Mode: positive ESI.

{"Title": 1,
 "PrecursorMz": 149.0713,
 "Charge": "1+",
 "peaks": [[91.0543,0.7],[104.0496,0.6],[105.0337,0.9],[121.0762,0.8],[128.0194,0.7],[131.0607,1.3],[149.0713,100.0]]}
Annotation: Composition C8H9N2O+; not identified further. Estimated probability 1.00. tR 2.3 min.
Peak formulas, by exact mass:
  91.0543: C7H7+ loss of CH2N2O
  104.0496: C7H6N+ loss of CH3NO
  105.0337: C7H5O+ loss of CH4N2
  121.0762: C7H9N2+ loss of CO
  131.0607: C8H7N2+ loss of H2O
  149.0713: precursor

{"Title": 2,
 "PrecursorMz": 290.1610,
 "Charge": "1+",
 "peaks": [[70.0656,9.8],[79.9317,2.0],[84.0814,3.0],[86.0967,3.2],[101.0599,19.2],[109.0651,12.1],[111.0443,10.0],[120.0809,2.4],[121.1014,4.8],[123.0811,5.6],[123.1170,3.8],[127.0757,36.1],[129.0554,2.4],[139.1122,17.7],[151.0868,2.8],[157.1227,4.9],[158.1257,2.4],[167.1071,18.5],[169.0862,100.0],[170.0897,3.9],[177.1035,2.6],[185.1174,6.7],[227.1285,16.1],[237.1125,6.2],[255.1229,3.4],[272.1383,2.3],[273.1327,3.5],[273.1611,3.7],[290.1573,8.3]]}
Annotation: Likely formula C13H20O6 ([M+NH4]+, ion C13H24NO6+). Estimated probability 0.91. tR 2.3 min.
Possible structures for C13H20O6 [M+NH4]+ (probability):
  6,8-dioxotridecanedioic acid, O=C(O)CCCCC(=O)CC(=O)CCCCC(=O)O: 0.05
  CCC1CC(=O)OC(C)CC(=O)OC(C)CC(=O)O1: 0.03
  CC(C)(CC(=O)CC(=O)CC(C)(C)C(=O)O)C(=O)O (in silico): 0.03
  none of these: 0.89
Peak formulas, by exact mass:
  101.0599: C5H9O2+
  109.0651: C7H9O+
  111.0443: C6H7O2+
  121.1014: C9H13+
  123.0811: C8H11O+
  127.0757: C7H11O2+
  139.1122: C9H15O+
  157.1227: C9H17O2+
  167.1071: C10H15O2+
  169.0862: C9H13O3+
  185.1174: C10H17O3+
  227.1285: C12H19O4+ loss of CH5NO2
  237.1125: C13H17O4+ loss of 2 H2O + NH3
  290.1573: precursor

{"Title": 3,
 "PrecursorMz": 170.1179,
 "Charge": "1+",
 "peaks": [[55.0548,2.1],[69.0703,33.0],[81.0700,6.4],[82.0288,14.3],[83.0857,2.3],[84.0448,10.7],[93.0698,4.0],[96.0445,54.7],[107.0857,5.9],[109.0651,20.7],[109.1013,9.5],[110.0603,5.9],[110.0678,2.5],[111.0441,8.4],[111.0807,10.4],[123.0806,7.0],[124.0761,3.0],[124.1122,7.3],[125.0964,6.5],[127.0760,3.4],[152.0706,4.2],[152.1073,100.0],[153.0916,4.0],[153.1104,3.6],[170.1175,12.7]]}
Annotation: Likely formula C9H15NO2 ([M+H]+, ion C9H16NO2+). Estimated probability 0.87. tR 2.4 min.
Peak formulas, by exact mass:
  69.0703: C5H9+
  81.0700: C6H9+ loss of C3H7NO2
  82.0288: C4H4NO+ loss of C5H12O
  84.0448: C4H6NO+ loss of C5H10O
  93.0698: C7H9+ loss of C2H7NO2
  96.0445: C5H6NO+ loss of C4H10O
  107.0857: C8H11+ loss of CH5NO2
  109.0651: C7H9O+ loss of C2H7NO
  109.1013: C8H13+ loss of CH3NO2
  110.0603: C6H8NO+ loss of C3H8O
  111.0441: C6H7O2+ loss of C3H9N
  111.0807: C7H11O+ loss of C2H5NO
  123.0806: C8H11O+ loss of CH5NO
  124.1122: C8H14N+ loss of CH2O2
  125.0964: C8H13O+ loss of CH3NO
  152.1073: C9H14NO+ loss of H2O
  170.1175: precursor

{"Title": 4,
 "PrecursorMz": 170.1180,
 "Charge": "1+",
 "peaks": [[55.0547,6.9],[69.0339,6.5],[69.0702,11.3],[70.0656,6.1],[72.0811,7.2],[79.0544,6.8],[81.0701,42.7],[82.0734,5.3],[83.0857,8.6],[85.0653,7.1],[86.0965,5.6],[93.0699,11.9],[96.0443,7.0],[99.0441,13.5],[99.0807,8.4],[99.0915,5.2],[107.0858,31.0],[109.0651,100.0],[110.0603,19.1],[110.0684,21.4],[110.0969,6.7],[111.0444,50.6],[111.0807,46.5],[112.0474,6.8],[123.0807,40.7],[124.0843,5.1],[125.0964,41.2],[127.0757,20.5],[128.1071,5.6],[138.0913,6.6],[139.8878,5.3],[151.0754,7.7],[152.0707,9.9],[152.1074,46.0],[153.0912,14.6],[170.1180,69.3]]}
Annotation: Composition C9H16NO2+; not identified further. Estimated probability 1.00. tR 2.2 min.
Peak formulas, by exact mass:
  55.0547: C4H7+
  69.0339: C4H5O+
  69.0702: C5H9+
  70.0656: C4H8N+
  72.0811: C4H10N+ loss of C5H6O2
  79.0544: C6H7+ loss of C3H9NO2
  81.0701: C6H9+ loss of C3H7NO2
  83.0857: C6H11+ loss of C3H5NO2
  85.0653: C5H9O+ loss of C4H7NO
  86.0965: C5H12N+ loss of C4H4O2
  93.0699: C7H9+ loss of C2H7NO2
  96.0443: C5H6NO+ loss of C4H10O
  99.0441: C5H7O2+ loss of C4H9N
  99.0807: C6H11O+ loss of C3H5NO
  107.0858: C8H11+ loss of CH5NO2
  109.0651: C7H9O+ loss of C2H7NO
  110.0603: C6H8NO+ loss of C3H8O
  110.0969: C7H12N+ loss of C2H4O2
  111.0444: C6H7O2+ loss of C3H9N
  111.0807: C7H11O+ loss of C2H5NO
  123.0807: C8H11O+ loss of CH5NO
  125.0964: C8H13O+ loss of CH3NO
  127.0757: C7H11O2+ loss of C2H5N
  128.1071: C7H14NO+ loss of C2H2O
  138.0913: C8H12NO+ loss of CH4O
  152.1074: C9H14NO+ loss of H2O
  153.0912: C9H13O2+ loss of NH3
  170.1180: precursor

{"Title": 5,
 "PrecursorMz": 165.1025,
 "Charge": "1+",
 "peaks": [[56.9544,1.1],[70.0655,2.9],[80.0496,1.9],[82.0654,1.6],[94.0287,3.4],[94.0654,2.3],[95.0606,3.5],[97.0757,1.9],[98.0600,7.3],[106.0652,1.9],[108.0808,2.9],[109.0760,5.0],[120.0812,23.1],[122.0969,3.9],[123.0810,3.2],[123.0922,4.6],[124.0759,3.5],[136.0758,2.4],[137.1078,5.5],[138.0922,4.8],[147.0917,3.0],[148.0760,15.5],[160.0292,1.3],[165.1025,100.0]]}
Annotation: Composition C9H13N2O+; not identified further. Estimated probability 1.00. tR 2.4 min.
Peak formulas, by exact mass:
  70.0655: C4H8N+ loss of C5H5NO
  80.0496: C5H6N+ loss of C4H7NO
  82.0654: C5H8N+ loss of C4H5NO
  94.0287: C5H4NO+ loss of C4H9N
  94.0654: C6H8N+ loss of C3H5NO
  95.0606: C5H7N2+ loss of C4H6O
  97.0757: C5H9N2+ loss of C4H4O
  98.0600: C5H8NO+ loss of C4H5N
  106.0652: C7H8N+ loss of C2H5NO
  108.0808: C7H10N+ loss of C2H3NO
  109.0760: C6H9N2+ loss of C3H4O
  120.0812: C8H10N+ loss of CH3NO
  122.0969: C8H12N+ loss of HNCO
  123.0810: C8H11O+ loss of CH2N2
  123.0922: C7H11N2+ loss of C2H2O
  124.0759: C7H10NO+ loss of C2H3N
  136.0758: C8H10NO+ loss of CH3N
  137.1078: C8H13N2+ loss of CO
  138.0922: C8H12NO+ loss of HCN
  147.0917: C9H11N2+ loss of H2O
  148.0760: C9H10NO+ loss of NH3
  165.1025: precursor

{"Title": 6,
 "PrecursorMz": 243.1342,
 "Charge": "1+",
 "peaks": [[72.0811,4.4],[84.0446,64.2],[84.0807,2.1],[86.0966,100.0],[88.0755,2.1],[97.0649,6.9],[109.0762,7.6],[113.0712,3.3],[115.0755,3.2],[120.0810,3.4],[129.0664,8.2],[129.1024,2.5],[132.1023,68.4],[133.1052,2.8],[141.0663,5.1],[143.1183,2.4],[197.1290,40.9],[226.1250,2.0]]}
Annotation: Composition C11H19N2O4+; not identified further. Class: Carboxylic acids and derivatives. Estimated probability 1.00. tR 2.4 min.
Peak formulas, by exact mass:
  72.0811: C4H10N+
  84.0446: C4H6NO+
  86.0966: C5H12N+
  97.0649: C6H9O+
  109.0762: C6H9N2+
  129.0664: C5H9N2O2+
  132.1023: C6H14NO2+
  141.0663: C6H9N2O2+
  197.1290: C10H17N2O2+ loss of CH2O2

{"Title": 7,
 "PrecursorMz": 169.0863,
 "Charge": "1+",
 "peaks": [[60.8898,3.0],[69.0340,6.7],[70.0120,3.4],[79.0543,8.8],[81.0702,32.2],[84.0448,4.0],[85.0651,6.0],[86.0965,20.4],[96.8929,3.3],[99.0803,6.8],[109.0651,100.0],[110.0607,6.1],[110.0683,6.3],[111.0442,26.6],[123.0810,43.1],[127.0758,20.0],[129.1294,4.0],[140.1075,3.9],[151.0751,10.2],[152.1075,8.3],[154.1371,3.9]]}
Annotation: Level 4: C9H13O3+. May be an in-source fragment of scan 2. tR 2.3 min.
Peak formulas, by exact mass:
  69.0340: C4H5O+
  79.0543: C6H7+ loss of C3H6O3
  81.0702: C6H9+ loss of C3H4O3
  85.0651: C5H9O+ loss of C4H4O2
  99.0803: C6H11O+ loss of C3H2O2
  109.0651: C7H9O+ loss of C2H4O2
  111.0442: C6H7O2+ loss of C3H6O
  123.0810: C8H11O+ loss of CH2O2
  127.0758: C7H11O2+ loss of C2H2O
  151.0751: C9H11O2+ loss of H2O

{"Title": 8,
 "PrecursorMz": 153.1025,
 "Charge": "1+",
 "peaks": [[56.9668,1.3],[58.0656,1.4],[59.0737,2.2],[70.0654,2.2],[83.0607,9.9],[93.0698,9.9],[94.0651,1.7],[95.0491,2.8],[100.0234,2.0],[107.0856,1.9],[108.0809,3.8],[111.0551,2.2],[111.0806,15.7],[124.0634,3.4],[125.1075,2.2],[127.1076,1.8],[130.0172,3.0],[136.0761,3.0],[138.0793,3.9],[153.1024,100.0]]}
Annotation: Composition C8H13N2O+; not identified further. Estimated probability 0.99. tR 2.3 min.
Peak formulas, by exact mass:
  58.0656: C3H8N+ loss of C5H5NO
  70.0654: C4H8N+ loss of C4H5NO
  83.0607: C4H7N2+ loss of C4H6O
  93.0698: C7H9+ loss of CH4N2O
  94.0651: C6H8N+ loss of C2H5NO
  95.0491: C6H7O+ loss of C2H6N2
  108.0809: C7H10N+ loss of CH3NO
  111.0551: C5H7N2O+ loss of C3H6
  111.0806: C7H11O+ loss of CH2N2
  124.0634: C6H8N2O+•
  125.1075: C7H13N2+ loss of CO
  136.0761: C8H10NO+ loss of NH3
  138.0793: C7H10N2O+•
  153.1024: precursor

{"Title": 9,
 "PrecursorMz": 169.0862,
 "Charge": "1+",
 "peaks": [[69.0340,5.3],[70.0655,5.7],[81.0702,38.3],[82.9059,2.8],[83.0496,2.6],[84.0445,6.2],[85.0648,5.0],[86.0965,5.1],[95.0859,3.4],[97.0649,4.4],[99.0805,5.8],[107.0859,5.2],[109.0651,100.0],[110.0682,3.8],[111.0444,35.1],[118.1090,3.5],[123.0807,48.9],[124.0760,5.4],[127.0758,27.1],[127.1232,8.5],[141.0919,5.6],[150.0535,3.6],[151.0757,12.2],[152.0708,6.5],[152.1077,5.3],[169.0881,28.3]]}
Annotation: Composition C9H13O3+; not identified further. Estimated probability 1.00. tR 2.3 min.
Peak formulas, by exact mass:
  69.0340: C4H5O+
  81.0702: C6H9+ loss of C3H4O3
  85.0648: C5H9O+ loss of C4H4O2
  97.0649: C6H9O+ loss of C3H4O2
  99.0805: C6H11O+ loss of C3H2O2
  107.0859: C8H11+ loss of CH2O3
  109.0651: C7H9O+ loss of C2H4O2
  111.0444: C6H7O2+ loss of C3H6O
  123.0807: C8H11O+ loss of CH2O2
  127.0758: C7H11O2+ loss of C2H2O
  141.0919: C8H13O2+ loss of CO
  151.0757: C9H11O2+ loss of H2O
  169.0881: precursor

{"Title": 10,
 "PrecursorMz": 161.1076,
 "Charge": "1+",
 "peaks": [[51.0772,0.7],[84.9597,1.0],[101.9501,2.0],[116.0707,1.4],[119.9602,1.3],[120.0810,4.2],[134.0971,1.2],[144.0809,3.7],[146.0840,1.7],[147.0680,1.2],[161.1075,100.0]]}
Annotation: Composition C10H13N2+; not identified further. Estimated probability 0.98. tR 2.3 min.
Peak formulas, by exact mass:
  120.0810: C8H10N+ loss of C2H3N
  134.0971: C9H12N+ loss of HCN
  144.0809: C10H10N+ loss of NH3
  146.0840: C9H10N2+•
  161.1075: precursor

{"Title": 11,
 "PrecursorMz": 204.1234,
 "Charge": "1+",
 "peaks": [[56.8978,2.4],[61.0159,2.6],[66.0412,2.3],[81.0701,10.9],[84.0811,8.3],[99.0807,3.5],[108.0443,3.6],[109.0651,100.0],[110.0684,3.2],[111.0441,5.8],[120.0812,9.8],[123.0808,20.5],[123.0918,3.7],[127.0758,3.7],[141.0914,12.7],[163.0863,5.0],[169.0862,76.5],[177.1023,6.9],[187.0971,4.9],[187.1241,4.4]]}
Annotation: Likely formula C9H14O4 ([M+NH4]+, ion C9H18NO4+). Class: Lactones. Estimated probability 0.96. tR 2.2 min.
Possible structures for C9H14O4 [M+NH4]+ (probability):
  3-(2,2-dimethyl-5-oxooxolan-3-yl)propanoic acid, CC1(C)OC(=O)CC1CCC(=O)O: 0.06
  3-hydroxy-5,5-dimethyl-3-(2-oxopropyl)oxolan-2-one, CC(=O)CC1(O)CC(C)(C)OC1=O: 0.04
  none of these: 0.90
Peak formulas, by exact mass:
  81.0701: C6H9+
  109.0651: C7H9O+ loss of C2H9NO3
  111.0441: C6H7O2+ loss of C3H11NO2
  123.0808: C8H11O+ loss of CH7NO3
  141.0914: C8H13O2+ loss of CH5NO2
  169.0862: C9H13O3+ loss of H2O + NH3
  187.0971: C9H15O4+ loss of NH3

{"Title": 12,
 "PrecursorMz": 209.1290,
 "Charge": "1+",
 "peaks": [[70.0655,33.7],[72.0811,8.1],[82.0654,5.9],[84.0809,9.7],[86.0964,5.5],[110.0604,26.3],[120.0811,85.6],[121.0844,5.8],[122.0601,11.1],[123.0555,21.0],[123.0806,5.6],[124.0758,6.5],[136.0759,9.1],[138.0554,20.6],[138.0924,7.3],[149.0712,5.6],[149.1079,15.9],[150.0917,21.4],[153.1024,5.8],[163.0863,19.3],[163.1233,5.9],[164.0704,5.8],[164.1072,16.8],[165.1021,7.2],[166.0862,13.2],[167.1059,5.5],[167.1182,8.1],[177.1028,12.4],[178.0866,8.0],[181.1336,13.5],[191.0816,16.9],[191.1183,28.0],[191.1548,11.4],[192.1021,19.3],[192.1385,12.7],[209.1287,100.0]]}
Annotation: Composition C11H17N2O2+; not identified further. Estimated probability 1.00. tR 2.3 min.
Peak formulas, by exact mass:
  70.0655: C4H8N+
  72.0811: C4H10N+
  82.0654: C5H8N+
  84.0809: C5H10N+
  86.0964: C5H12N+
  110.0604: C6H8NO+ loss of C5H9NO
  120.0811: C8H10N+ loss of C3H7NO2
  122.0601: C7H8NO+ loss of C4H9NO
  123.0555: C6H7N2O+ loss of C5H10O
  123.0806: C8H11O+ loss of C3H6N2O
  124.0758: C7H10NO+ loss of C4H7NO
  136.0759: C8H10NO+ loss of C3H7NO
  138.0554: C7H8NO2+ loss of C4H9N
  138.0924: C8H12NO+ loss of C3H5NO
  149.0712: C8H9N2O+ loss of C3H8O
  149.1079: C9H13N2+ loss of C2H4O2
  150.0917: C9H12NO+ loss of C2H5NO
  153.1024: C8H13N2O+ loss of C3H4O
  163.0863: C9H11N2O+ loss of C2H6O
  163.1233: C10H15N2+ loss of CH2O2
  164.0704: C9H10NO2+ loss of C2H7N
  164.1072: C10H14NO+ loss of CH3NO
  165.1021: C9H13N2O+ loss of C2H4O
  166.0862: C9H12NO2+ loss of C2H5N
  167.1182: C9H15N2O+ loss of C2H2O
  177.1028: C10H13N2O+ loss of CH4O
  178.0866: C10H12NO2+ loss of CH5N
  181.1336: C10H17N2O+ loss of CO
  191.1183: C11H15N2O+ loss of H2O
  192.1021: C11H14NO2+ loss of NH3
  209.1287: precursor

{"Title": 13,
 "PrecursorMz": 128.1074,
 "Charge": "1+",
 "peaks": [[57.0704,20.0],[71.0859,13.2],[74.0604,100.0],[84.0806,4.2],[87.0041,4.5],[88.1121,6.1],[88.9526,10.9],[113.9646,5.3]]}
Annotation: Composition C7H14NO+; not identified further. Estimated probability 0.99. tR 2.3 min.
Peak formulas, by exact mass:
  57.0704: C4H9+ loss of C3H5NO
  71.0859: C5H11+ loss of C2H3NO
  74.0604: C3H8NO+ loss of C4H6
  84.0806: C5H10N+ loss of C2H4O

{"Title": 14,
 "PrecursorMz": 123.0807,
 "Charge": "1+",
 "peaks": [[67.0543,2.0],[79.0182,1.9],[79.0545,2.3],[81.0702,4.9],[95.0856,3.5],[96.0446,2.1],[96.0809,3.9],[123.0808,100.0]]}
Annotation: Likely formula C8H10O ([M+H]+, ion C8H11O+). Estimated probability 0.97. tR 2.3 min.
Peak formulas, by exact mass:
  67.0543: C5H7+ loss of C3H4O
  79.0182: C5H3O+ loss of C3H8
  79.0545: C6H7+ loss of C2H4O
  81.0702: C6H9+ loss of C2H2O
  95.0856: C7H11+ loss of CO
  123.0808: precursor

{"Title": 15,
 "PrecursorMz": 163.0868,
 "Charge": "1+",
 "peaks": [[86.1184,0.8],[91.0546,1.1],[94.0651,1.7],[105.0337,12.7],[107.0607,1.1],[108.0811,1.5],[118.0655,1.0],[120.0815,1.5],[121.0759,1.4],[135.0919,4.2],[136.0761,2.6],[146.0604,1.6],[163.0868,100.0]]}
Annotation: Composition C9H11N2O+; not identified further. Estimated probability 1.00. tR 2.3 min.
Peak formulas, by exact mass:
  91.0546: C7H7+ loss of C2H4N2O
  94.0651: C6H8N+ loss of C3H3NO
  105.0337: C7H5O+ loss of C2H6N2
  107.0607: C6H7N2+ loss of C3H4O
  108.0811: C7H10N+ loss of C2HNO
  118.0655: C8H8N+ loss of CH3NO
  120.0815: C8H10N+ loss of HNCO
  121.0759: C7H9N2+ loss of C2H2O
  135.0919: C8H11N2+ loss of CO
  136.0761: C8H10NO+ loss of HCN
  146.0604: C9H8NO+ loss of NH3
  163.0868: precursor

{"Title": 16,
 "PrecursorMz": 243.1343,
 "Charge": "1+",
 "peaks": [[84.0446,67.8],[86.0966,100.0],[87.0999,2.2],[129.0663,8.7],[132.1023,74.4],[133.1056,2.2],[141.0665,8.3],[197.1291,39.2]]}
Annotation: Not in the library, but it fragments like Pyroglutamylvaline (CC(C)C(NC(=O)C1CCC(=O)N1)C(=O)O) offset by +14.0157 = +CH2. Likely C11H18N2O4, observed as [M+H]+. Most simply one more CH2 (methylated form or homolog), position undetermined. The scaffold is a hypothesis. tR 2.3 min.
Peak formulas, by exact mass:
  84.0446: C4H6NO+
  86.0966: C5H12N+
  129.0663: C5H9N2O2+
  132.1023: C6H14NO2+
  197.1291: C10H17N2O2+ loss of CH2O2

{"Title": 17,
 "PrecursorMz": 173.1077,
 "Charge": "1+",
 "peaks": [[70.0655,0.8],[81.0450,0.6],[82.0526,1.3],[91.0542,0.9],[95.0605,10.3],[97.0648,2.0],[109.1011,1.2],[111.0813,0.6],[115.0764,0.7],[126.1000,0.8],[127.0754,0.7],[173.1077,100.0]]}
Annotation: Composition C11H13N2+; not identified further. Class: Benzene and substituted derivatives. Estimated probability 0.98. tR 2.3 min.
Peak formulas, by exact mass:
  70.0655: C4H8N+
  81.0450: C4H5N2+ loss of C7H8
  91.0542: C7H7+ loss of C4H6N2
  95.0605: C5H7N2+ loss of C6H6
  173.1077: precursor

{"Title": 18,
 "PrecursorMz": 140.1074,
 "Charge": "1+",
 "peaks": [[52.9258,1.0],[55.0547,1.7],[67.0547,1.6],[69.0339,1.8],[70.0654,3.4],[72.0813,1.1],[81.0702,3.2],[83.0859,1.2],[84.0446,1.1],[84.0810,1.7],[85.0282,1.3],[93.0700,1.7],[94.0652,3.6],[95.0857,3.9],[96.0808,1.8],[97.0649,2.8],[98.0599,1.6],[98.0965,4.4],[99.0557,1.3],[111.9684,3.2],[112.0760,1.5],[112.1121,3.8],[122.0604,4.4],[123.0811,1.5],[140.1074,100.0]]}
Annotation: Composition C8H14NO+; not identified further. Estimated probability 0.96. tR 2.4 min.
Peak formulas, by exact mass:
  55.0547: C4H7+ loss of C4H7NO
  67.0547: C5H7+ loss of C3H7NO
  69.0339: C4H5O+ loss of C4H9N
  70.0654: C4H8N+ loss of C4H6O
  72.0813: C4H10N+ loss of C4H4O
  81.0702: C6H9+ loss of C2H5NO
  83.0859: C6H11+ loss of C2H3NO
  84.0446: C4H6NO+ loss of C4H8
  84.0810: C5H10N+ loss of C3H4O
  93.0700: C7H9+ loss of CH5NO
  94.0652: C6H8N+ loss of C2H6O
  95.0857: C7H11+ loss of CH3NO
  96.0808: C6H10N+ loss of C2H4O
  97.0649: C6H9O+ loss of C2H5N
  98.0599: C5H8NO+ loss of C3H6
  98.0965: C6H12N+ loss of C2H2O
  112.0760: C6H10NO+ loss of C2H4
  112.1121: C7H14N+ loss of CO
  123.0811: C8H11O+ loss of NH3
  140.1074: precursor

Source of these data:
Source: Homo sapiens
Acquired on: Q Exactive
Sample: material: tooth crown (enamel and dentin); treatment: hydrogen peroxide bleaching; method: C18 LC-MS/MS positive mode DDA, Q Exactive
Title: phase 3 300 human teeth samples
